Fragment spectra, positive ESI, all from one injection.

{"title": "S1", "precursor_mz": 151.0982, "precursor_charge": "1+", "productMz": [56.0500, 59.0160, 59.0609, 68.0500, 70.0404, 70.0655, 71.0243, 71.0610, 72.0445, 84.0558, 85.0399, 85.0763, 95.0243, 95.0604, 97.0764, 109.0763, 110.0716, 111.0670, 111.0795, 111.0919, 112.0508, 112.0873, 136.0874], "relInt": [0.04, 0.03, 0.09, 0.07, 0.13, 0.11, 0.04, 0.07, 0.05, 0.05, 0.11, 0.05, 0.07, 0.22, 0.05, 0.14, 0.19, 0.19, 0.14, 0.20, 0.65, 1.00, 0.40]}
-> The ion is C7H11N4+. RT 9.3 min.
Peak assignments: 112.0873 C5H10N3+; 111.0919 C6H11N2+; 111.0670 C4H7N4+; 110.0716 C5H8N3+; 109.0763 C6H9N2+; 97.0764 C5H9N2+; 95.0604 C5H7N2+; 85.0763 C4H9N2+; 84.0558 C3H6N3+; 71.0610 C3H7N2+; 70.0655 C4H8N+; 68.0500 C4H6N+; 59.0609 C2H7N2+

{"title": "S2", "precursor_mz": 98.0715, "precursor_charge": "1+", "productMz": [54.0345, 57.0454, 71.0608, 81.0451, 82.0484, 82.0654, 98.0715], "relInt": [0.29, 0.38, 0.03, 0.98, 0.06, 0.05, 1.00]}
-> The ion is C4H8N3+. RT 9.3 min.
Peak assignments: 98.0715 C4H8N3+ precursor; 81.0451 C4H5N2+; 57.0454 C2H5N2+; 54.0345 C3H4N+

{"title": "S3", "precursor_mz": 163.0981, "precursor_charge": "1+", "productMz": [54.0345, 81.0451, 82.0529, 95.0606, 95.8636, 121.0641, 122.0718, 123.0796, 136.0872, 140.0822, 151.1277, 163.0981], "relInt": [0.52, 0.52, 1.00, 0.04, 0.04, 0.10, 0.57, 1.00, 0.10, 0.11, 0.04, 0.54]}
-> The ion is C8H11N4+. RT 9.3 min.
Peak assignments: 163.0981 C8H11N4+ precursor; 136.0872 C7H10N3+; 122.0718 C6H8N3+; 121.0641 C6H7N3+•; 95.0606 C5H7N2+; 81.0451 C4H5N2+; 54.0345 C3H4N+

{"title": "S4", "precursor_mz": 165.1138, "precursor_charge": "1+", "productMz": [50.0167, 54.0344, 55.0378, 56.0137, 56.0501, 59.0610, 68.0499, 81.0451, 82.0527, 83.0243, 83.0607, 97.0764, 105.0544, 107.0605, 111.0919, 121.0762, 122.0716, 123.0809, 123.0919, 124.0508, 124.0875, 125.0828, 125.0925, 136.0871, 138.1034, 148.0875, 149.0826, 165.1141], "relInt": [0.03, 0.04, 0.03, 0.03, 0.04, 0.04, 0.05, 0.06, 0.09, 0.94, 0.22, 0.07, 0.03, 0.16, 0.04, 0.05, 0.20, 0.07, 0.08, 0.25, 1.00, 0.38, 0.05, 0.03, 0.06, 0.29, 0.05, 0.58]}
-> The ion is C8H13N4+. RT 9.3 min.
Peak assignments: 165.1141 C8H13N4+ precursor; 149.0826 C7H9N4+; 148.0875 C8H10N3+; 138.1034 C7H12N3+; 125.0828 C5H9N4+; 124.0875 C6H10N3+; 122.0716 C6H8N3+; 121.0762 C7H9N2+; 111.0919 C6H11N2+; 107.0605 C6H7N2+; 97.0764 C5H9N2+; 83.0607 C4H7N2+; 81.0451 C4H5N2+; 68.0499 C4H6N+; 59.0610 C2H7N2+; 54.0344 C3H4N+

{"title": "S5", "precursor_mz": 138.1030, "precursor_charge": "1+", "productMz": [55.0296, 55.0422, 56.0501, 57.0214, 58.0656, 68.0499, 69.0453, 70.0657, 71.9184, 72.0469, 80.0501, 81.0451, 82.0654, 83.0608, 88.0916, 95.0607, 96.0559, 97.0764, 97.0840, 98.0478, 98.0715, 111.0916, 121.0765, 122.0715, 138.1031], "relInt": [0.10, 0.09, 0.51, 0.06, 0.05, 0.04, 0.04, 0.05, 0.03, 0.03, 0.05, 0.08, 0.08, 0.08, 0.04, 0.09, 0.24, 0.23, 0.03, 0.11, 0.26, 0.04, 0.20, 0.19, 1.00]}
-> The ion is C7H12N3+. RT 9.3 min.
Peak assignments: 138.1031 C7H12N3+ precursor; 122.0715 C6H8N3+; 121.0765 C7H9N2+; 111.0916 C6H11N2+; 98.0715 C4H8N3+; 97.0764 C5H9N2+; 96.0559 C4H6N3+; 95.0607 C5H7N2+; 83.0608 C4H7N2+; 82.0654 C5H8N+; 81.0451 C4H5N2+; 80.0501 C5H6N+; 70.0657 C4H8N+; 69.0453 C3H5N2+; 68.0499 C4H6N+; 58.0656 C3H8N+; 56.0501 C3H6N+; 55.0296 C2H3N2+

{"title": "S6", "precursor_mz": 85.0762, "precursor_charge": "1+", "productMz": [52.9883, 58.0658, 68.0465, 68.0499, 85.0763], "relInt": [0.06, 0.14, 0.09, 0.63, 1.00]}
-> Ion C4H9N2+, likely [M+H]+ of C4H8N2; structure open. RT 9.3 min.
Peak assignments: 85.0763 C4H9N2+ precursor; 68.0499 C4H6N+; 58.0658 C3H8N+
Chance of each structure for C4H8N2 [M+H]+: Dimethylaminoacetonitrile, CN(C)CC#N (13%); 3-methyl-2,3-dihydroazet-4-amine, CC1CN=C1N (4%); not listed (83%)

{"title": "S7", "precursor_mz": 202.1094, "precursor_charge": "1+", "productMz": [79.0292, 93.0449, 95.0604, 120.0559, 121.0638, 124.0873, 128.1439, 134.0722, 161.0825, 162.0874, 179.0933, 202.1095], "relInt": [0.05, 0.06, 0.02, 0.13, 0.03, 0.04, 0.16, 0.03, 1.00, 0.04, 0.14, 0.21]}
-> The ion is C10H12N5+. RT 9.4 min.
Peak assignments: 202.1095 C10H12N5+ precursor; 161.0825 C8H9N4+; 124.0873 C6H10N3+; 120.0559 C6H6N3+; 93.0449 C5H5N2+; 79.0292 C4H3N2+

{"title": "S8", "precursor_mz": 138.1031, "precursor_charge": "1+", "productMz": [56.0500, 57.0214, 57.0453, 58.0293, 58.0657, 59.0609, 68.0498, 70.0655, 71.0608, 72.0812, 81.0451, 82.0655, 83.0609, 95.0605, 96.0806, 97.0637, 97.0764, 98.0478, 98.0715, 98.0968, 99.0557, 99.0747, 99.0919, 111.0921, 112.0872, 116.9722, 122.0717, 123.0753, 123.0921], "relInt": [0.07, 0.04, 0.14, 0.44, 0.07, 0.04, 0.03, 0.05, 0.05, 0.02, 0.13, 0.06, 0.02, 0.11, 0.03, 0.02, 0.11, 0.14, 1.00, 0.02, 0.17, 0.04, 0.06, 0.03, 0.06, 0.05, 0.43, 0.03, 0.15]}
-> The ion is C7H12N3+. RT 9.4 min.
Peak assignments: 122.0717 C6H8N3+; 112.0872 C5H10N3+; 99.0919 C5H11N2+; 98.0715 C4H8N3+; 97.0764 C5H9N2+; 95.0605 C5H7N2+; 82.0655 C5H8N+; 81.0451 C4H5N2+; 71.0608 C3H7N2+; 70.0655 C4H8N+; 59.0609 C2H7N2+; 58.0657 C3H8N+; 57.0453 C2H5N2+; 56.0500 C3H6N+

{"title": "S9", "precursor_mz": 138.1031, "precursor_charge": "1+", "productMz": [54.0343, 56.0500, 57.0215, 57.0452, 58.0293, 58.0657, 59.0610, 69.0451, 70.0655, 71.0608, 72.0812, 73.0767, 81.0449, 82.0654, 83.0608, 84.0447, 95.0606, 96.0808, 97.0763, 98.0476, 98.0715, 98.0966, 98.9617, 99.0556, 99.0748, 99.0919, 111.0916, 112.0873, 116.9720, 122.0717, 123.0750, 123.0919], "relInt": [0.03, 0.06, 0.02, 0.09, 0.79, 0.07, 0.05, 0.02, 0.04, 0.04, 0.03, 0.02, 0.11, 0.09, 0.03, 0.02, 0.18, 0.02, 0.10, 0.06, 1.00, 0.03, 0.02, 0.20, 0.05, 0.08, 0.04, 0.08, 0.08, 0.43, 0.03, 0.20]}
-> The ion is C7H12N3+. RT 9.3 min.
Peak assignments: 122.0717 C6H8N3+; 112.0873 C5H10N3+; 99.0919 C5H11N2+; 98.0715 C4H8N3+; 97.0763 C5H9N2+; 95.0606 C5H7N2+; 82.0654 C5H8N+; 81.0449 C4H5N2+; 59.0610 C2H7N2+; 58.0657 C3H8N+; 57.0452 C2H5N2+; 56.0500 C3H6N+

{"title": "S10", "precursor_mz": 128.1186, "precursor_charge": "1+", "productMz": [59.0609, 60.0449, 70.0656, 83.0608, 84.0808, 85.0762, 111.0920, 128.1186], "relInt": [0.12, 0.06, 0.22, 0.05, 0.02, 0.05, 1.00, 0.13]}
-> The ion is C6H14N3+. RT 9.3 min.
Peak assignments: 128.1186 C6H14N3+ precursor; 111.0920 C6H11N2+; 85.0762 C4H9N2+; 83.0608 C4H7N2+; 70.0656 C4H8N+; 59.0609 C2H7N2+
Chance of each structure for C6H13N3 [M+H]+: (2-methyl-1,4,5,6-tetrahydropyrimidin-6-yl)methanamine, CC1=NCCC(CN)N1 (12%); 3-(3-aminopropylamino)propanenitrile, N#CCCNCCCN (6%); not listed (82%)

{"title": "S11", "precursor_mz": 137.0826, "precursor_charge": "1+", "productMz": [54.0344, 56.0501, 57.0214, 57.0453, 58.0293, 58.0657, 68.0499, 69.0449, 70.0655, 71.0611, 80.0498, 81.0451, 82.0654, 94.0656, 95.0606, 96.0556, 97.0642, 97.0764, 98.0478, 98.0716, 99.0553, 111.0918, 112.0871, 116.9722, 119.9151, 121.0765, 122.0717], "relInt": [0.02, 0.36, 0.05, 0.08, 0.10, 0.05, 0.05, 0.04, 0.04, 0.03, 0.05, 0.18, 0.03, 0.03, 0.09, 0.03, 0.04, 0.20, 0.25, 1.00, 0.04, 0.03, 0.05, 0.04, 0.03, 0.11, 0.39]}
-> The ion is C6H9N4+. RT 9.3 min.
Peak assignments: 98.0716 C4H8N3+; 97.0764 C5H9N2+; 95.0606 C5H7N2+; 81.0451 C4H5N2+; 80.0498 C5H6N+; 70.0655 C4H8N+; 69.0449 C3H5N2+; 68.0499 C4H6N+; 57.0453 C2H5N2+; 56.0501 C3H6N+

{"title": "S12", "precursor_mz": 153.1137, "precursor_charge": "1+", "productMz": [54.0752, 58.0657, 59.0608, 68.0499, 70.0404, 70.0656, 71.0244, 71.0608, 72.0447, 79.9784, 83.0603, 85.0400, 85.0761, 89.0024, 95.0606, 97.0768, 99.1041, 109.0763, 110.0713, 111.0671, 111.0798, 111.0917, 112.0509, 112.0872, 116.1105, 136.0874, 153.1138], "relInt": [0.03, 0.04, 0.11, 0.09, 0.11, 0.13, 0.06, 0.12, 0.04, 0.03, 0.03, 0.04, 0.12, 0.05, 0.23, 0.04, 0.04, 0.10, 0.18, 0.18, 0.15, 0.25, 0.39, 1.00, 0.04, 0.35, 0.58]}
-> The ion is C7H13N4+. RT 9.4 min.
Peak assignments: 153.1138 C7H13N4+ precursor; 136.0874 C7H10N3+; 112.0872 C5H10N3+; 111.0917 C6H11N2+; 111.0671 C4H7N4+; 110.0713 C5H8N3+; 109.0763 C6H9N2+; 97.0768 C5H9N2+; 95.0606 C5H7N2+; 85.0761 C4H9N2+; 71.0608 C3H7N2+; 70.0656 C4H8N+; 68.0499 C4H6N+; 59.0608 C2H7N2+

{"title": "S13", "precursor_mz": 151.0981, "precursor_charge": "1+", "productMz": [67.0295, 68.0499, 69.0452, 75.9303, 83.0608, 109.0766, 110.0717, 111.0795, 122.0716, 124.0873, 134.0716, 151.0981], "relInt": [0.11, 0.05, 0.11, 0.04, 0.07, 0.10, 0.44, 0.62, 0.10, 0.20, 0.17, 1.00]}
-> The ion is C7H11N4+. RT 9.3 min.
Peak assignments: 151.0981 C7H11N4+ precursor; 134.0716 C7H8N3+; 124.0873 C6H10N3+; 122.0716 C6H8N3+; 110.0717 C5H8N3+; 109.0766 C6H9N2+; 83.0608 C4H7N2+; 69.0452 C3H5N2+; 68.0499 C4H6N+; 67.0295 C3H3N2+

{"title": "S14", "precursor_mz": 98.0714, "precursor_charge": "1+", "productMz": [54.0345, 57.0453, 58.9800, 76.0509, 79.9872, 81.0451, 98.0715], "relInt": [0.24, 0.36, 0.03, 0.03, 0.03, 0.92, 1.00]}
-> The ion is C4H8N3+. RT 9.3 min.
Peak assignments: 98.0715 C4H8N3+ precursor; 81.0451 C4H5N2+; 57.0453 C2H5N2+; 54.0345 C3H4N+

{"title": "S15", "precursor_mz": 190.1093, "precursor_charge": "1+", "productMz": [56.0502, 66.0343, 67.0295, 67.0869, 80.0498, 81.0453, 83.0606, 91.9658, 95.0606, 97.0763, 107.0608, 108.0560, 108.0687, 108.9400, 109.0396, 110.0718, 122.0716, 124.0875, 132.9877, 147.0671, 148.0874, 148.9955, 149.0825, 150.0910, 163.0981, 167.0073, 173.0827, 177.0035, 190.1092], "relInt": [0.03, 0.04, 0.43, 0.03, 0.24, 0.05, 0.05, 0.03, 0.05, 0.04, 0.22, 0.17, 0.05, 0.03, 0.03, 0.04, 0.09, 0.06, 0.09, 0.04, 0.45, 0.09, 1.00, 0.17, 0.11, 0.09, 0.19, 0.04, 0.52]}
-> The ion is C9H12N5+. RT 9.3 min.
Peak assignments: 190.1092 C9H12N5+ precursor; 173.0827 C9H9N4+; 163.0981 C8H11N4+; 150.0910 C7H10N4+•; 149.0825 C7H9N4+; 148.0874 C8H10N3+; 147.0671 C7H7N4+; 124.0875 C6H10N3+; 122.0716 C6H8N3+; 108.0560 C5H6N3+; 107.0608 C6H7N2+; 95.0606 C5H7N2+; 83.0606 C4H7N2+; 81.0453 C4H5N2+; 80.0498 C5H6N+; 67.0295 C3H3N2+; 66.0343 C4H4N+

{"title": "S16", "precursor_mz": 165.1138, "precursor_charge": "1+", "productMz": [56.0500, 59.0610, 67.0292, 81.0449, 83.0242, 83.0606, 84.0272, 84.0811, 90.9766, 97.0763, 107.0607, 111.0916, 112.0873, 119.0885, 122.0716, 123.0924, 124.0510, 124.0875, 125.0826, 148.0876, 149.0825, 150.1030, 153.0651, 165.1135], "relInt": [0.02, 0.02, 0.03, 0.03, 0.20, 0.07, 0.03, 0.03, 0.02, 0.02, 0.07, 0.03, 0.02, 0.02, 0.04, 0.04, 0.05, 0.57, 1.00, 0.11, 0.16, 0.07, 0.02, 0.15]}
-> The ion is C8H13N4+. RT 9.3 min.
Peak assignments: 165.1135 C8H13N4+ precursor; 149.0825 C7H9N4+; 148.0876 C8H10N3+; 125.0826 C5H9N4+; 124.0875 C6H10N3+; 122.0716 C6H8N3+; 107.0607 C6H7N2+; 83.0606 C4H7N2+

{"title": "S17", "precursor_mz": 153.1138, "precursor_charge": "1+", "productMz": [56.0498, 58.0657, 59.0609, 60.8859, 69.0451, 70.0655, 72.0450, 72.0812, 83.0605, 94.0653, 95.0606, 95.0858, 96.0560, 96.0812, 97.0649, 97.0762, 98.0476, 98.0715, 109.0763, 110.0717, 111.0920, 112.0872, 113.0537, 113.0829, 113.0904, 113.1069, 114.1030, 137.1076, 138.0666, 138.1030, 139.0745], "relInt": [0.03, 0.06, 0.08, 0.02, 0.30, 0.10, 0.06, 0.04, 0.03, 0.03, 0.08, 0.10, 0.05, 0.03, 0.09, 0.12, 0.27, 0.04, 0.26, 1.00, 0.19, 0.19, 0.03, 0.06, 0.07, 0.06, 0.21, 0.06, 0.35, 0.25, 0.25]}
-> The ion is C7H13N4+. RT 9.3 min.
Peak assignments: 114.1030 C5H12N3+; 113.1069 C6H13N2+; 113.0829 C4H9N4+; 112.0872 C5H10N3+; 111.0920 C6H11N2+; 110.0717 C5H8N3+; 109.0763 C6H9N2+; 97.0762 C5H9N2+; 96.0560 C4H6N3+; 95.0606 C5H7N2+; 70.0655 C4H8N+; 69.0451 C3H5N2+; 59.0609 C2H7N2+; 58.0657 C3H8N+

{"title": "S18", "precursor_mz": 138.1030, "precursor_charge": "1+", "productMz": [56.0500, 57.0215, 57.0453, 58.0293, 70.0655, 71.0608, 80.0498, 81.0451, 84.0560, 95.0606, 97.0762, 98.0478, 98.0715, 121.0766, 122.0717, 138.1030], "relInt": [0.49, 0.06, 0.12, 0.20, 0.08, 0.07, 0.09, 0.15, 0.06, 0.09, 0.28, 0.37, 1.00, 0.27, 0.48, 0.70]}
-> The ion is C7H12N3+. RT 9.3 min.
Peak assignments: 138.1030 C7H12N3+ precursor; 122.0717 C6H8N3+; 121.0766 C7H9N2+; 98.0715 C4H8N3+; 97.0762 C5H9N2+; 95.0606 C5H7N2+; 84.0560 C3H6N3+; 81.0451 C4H5N2+; 80.0498 C5H6N+; 71.0608 C3H7N2+; 70.0655 C4H8N+; 57.0453 C2H5N2+; 56.0500 C3H6N+

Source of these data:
Organism: Homo sapiens
Instrument: Q Exactive
Preparation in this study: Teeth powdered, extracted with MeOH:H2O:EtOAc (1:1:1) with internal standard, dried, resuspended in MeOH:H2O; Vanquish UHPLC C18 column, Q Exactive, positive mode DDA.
Sample metadata: method: C18 LC-MS/MS positive mode DDA, Q Exactive; material: tooth crown (enamel and dentin); treatment: peroxymonosulfate bleaching
Dataset: phase 3 300 human teeth samples
